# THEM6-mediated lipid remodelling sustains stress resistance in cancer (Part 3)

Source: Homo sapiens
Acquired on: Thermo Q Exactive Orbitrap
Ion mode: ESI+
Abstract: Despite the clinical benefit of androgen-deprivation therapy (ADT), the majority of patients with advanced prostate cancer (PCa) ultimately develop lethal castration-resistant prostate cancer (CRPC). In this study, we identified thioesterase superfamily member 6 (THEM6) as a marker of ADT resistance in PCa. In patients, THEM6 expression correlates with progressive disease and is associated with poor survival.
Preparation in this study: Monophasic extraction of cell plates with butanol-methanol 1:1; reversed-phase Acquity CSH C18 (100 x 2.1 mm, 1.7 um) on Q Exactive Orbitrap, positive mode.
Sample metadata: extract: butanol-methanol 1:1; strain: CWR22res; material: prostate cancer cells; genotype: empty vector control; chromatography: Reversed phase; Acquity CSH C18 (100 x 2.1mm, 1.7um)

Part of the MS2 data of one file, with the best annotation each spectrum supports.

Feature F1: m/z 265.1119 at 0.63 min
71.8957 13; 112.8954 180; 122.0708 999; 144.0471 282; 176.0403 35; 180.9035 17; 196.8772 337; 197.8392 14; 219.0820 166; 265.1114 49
Ion formula C12H17N4OS+; adduct and structure open.
Peak formulas, by exact mass: 122.0708 C6H8N3+; 144.0471 C6H10NOS+; 219.0820 C11H13N3S+•; 265.1114 C12H17N4OS+ (precursor)

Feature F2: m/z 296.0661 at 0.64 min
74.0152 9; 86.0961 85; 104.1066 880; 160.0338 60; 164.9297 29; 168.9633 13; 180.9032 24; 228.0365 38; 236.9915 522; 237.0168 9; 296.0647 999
Best structure, with high confidence: Glycero-3-phosphocholine, C[N+](C)(C)CCOP(=O)([O-])OCC(O)CO (C8H20NO6P, [M+K]+).
Structure candidates for C8H20NO6P [M+K]+, most likely first: Glycero-3-phosphocholine, C[N+](C)(C)CCOP(=O)([O-])OCC(O)CO (0.94); other (0.06)
Peak formulas, by exact mass: 86.0961 C5H12N+; 104.1066 C5H14NO+ choline; 236.9915 C5H11KO6P+ from *CCOP(=O)([O-])OCC(O)CO; 296.0647 C8H20KNO6P+ (precursor)

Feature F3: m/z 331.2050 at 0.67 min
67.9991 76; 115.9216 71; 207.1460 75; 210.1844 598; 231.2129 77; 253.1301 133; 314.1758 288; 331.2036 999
Unknown.

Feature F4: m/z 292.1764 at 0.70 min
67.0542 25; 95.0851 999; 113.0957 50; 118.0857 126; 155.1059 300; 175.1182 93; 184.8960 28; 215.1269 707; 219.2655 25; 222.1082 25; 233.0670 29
Ion C13H26NO6+, likely [M+NH4]+ of C13H22O6; structure open. Class: Carboxylic acids and derivatives.
Peak formulas, by exact mass: 95.0851 C7H11+; 113.0957 C7H13O+; 155.1059 C9H15O2+; 215.1269 C11H19O4+

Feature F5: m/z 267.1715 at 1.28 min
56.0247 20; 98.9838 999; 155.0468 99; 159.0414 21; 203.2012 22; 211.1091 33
Best structure, with high confidence: Tributyl phosphate, CCCCOP(=O)(OCCCC)OCCCC (C12H27O4P, [M+H]+).
Structure candidates for C12H27O4P [M+H]+, most likely first: Tributyl phosphate, CCCCOP(=O)(OCCCC)OCCCC (0.91); other (0.09)
Peak formulas, by exact mass: 98.9838 H4O4P+; 155.0468 C4H12O4P+

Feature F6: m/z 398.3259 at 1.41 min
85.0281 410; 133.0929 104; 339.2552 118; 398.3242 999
Ion formula C23H44NO4+; adduct and structure open.
Peak formulas, by exact mass: 85.0281 C4H5O2+; 398.3242 C23H44NO4+ (precursor)

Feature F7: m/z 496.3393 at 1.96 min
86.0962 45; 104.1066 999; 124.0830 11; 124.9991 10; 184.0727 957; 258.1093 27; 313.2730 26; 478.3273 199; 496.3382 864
Lipid: LPC 16:0 (C24H50NO7P, [M+H]+). The spectrum gives chain length, not branching or attachment site.
Peak formulas, by exact mass: 86.0962 C5H12N+; 104.1066 C5H14NO+; 184.0727 C5H15NO4P+; 478.3273 C24H49NO6P+; 496.3382 C24H51NO7P+ (precursor)

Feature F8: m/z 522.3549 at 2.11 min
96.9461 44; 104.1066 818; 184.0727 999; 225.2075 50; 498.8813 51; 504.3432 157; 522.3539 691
Lipid: LPC 18:1 (C26H52NO7P, [M+H]+).
Peak formulas, by exact mass: 104.1066 C5H14NO+; 184.0727 C5H15NO4P+; 504.3432 C26H51NO6P+; 522.3539 C26H53NO7P+ (precursor)

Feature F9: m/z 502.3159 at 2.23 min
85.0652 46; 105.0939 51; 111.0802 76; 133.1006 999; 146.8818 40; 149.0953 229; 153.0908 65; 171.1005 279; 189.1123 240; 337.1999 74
C29H40O6, [M+NH4]+: CCCc1ccc(C2OC(C(O)CO)C3OC(c4ccc(CCC)cc4)OC(CCC)C3O2)cc1 or an isomer (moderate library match).
Peak formulas, by exact mass: 85.0652 C5H9O+; 133.1006 C10H13+; 149.0953 C10H13O+; 153.0908 C9H13O2+; 171.1005 C9H15O3+; 189.1123 C9H17O4+

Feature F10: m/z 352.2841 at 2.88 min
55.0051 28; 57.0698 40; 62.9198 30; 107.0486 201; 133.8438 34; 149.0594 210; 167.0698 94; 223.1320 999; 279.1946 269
Ion C21H38NO3+, likely [M+NH4]+ of C21H34O3; structure open.
Structure candidates for C21H34O3 [M+NH4]+, most likely first: butyl 3-(3,5-ditert-butyl-4-hydroxyphenyl)propanoate, CCCCOC(=O)CCc1cc(C(C)(C)C)c(O)c(C(C)(C)C)c1 (0.36); CC(C)COC(=O)CCc1cc(C(C)(C)C)c(O)c(C(C)(C)C)c1 (0.04); other (0.60)
Peak formulas, by exact mass: 57.0698 C4H9+; 107.0486 C7H7O+; 149.0594 C9H9O2+; 167.0698 C9H11O3+; 223.1320 C13H19O3+; 279.1946 C17H27O3+

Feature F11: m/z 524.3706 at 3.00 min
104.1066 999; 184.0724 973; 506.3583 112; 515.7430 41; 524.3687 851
Ion formula C26H55NO7P+; adduct and structure open.
Peak formulas, by exact mass: 104.1066 C5H14NO+; 184.0724 C5H15NO4P+; 506.3583 C26H53NO6P+; 524.3687 C26H55NO7P+ (precursor)

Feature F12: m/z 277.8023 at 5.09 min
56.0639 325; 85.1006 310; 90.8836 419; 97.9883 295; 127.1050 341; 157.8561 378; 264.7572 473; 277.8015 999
Not annotated.

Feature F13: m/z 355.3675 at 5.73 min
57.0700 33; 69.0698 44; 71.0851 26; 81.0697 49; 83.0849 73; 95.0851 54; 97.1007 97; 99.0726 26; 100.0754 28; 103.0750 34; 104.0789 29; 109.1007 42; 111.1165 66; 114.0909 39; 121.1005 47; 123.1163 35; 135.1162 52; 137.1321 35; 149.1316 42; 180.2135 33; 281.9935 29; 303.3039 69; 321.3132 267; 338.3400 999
Ion formula probably C22H47N2O+.
Peak formulas, by exact mass: 69.0698 C5H9+; 81.0697 C6H9+; 83.0849 C6H11+; 95.0851 C7H11+; 97.1007 C7H13+; 109.1007 C8H13+; 111.1165 C8H15+; 121.1005 C9H13+; 135.1162 C10H15+; 149.1316 C11H17+; 338.3400 C22H44NO+

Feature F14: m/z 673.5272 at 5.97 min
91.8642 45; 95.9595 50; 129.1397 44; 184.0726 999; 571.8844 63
SM 32:2;O2, C37H73N2O6P, [M+H]+; sphingomyelin by its class-specific fragments.
Peak formulas, by exact mass: 184.0726 C5H15NO4P+

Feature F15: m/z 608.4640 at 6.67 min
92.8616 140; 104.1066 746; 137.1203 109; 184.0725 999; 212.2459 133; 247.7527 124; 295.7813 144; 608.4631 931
lysophosphatidylcholine; LPC 24:0; C32H66NO7P; [M+H]+.
Peak formulas, by exact mass: 104.1066 C5H14NO+; 184.0725 C5H15NO4P+; 608.4631 C32H67NO7P+ (precursor)

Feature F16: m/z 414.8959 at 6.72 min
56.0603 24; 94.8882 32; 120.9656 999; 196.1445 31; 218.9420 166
No confident match or formula.

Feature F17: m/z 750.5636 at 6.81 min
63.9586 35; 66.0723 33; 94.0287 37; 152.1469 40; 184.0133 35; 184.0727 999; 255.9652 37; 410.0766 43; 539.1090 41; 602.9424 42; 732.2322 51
Ion formula C40H81NO9P+; adduct and structure open.
Structure candidates for C40H81NO9P [M]+, most likely first: CCCCCCCCCCCCCCCC(=O)OC(C(=O)CCCCCCCCCCCCCCC)C(COP(=O)(O)OCC[N+](C)(C)C)OO (0.18); other (0.82)
Peak formulas, by exact mass: 184.0727 C5H15NO4P+

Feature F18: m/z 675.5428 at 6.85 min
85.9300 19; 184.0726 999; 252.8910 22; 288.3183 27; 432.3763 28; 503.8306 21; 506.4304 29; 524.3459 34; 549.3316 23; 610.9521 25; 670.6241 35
Fragments are those of a sphingomyelin. Mass fits SM 32:1;O2, C37H75N2O6P, as [M+H]+. Only the total of carbons and double bonds is known.
Peak formulas, by exact mass: 184.0726 C5H15NO4P+

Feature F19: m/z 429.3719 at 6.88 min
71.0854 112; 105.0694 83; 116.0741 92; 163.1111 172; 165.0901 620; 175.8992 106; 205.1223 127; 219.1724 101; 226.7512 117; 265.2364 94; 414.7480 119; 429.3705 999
Ion formula C29H49O2+; adduct and structure open.
Peak formulas, by exact mass: 71.0854 C5H11+; 105.0694 C8H9+; 163.1111 C11H15O+; 165.0901 C10H13O2+; 205.1223 C13H17O2+; 429.3705 C29H49O2+ (precursor)

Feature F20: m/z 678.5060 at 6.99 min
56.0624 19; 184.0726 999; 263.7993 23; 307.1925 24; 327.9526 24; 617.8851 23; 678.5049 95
PC 28:0, C36H72NO8P, [M+H]+; phosphatidylcholine by its class-specific fragments.
Peak formulas, by exact mass: 184.0726 C5H15NO4P+; 678.5049 C36H73NO8P+ (precursor)
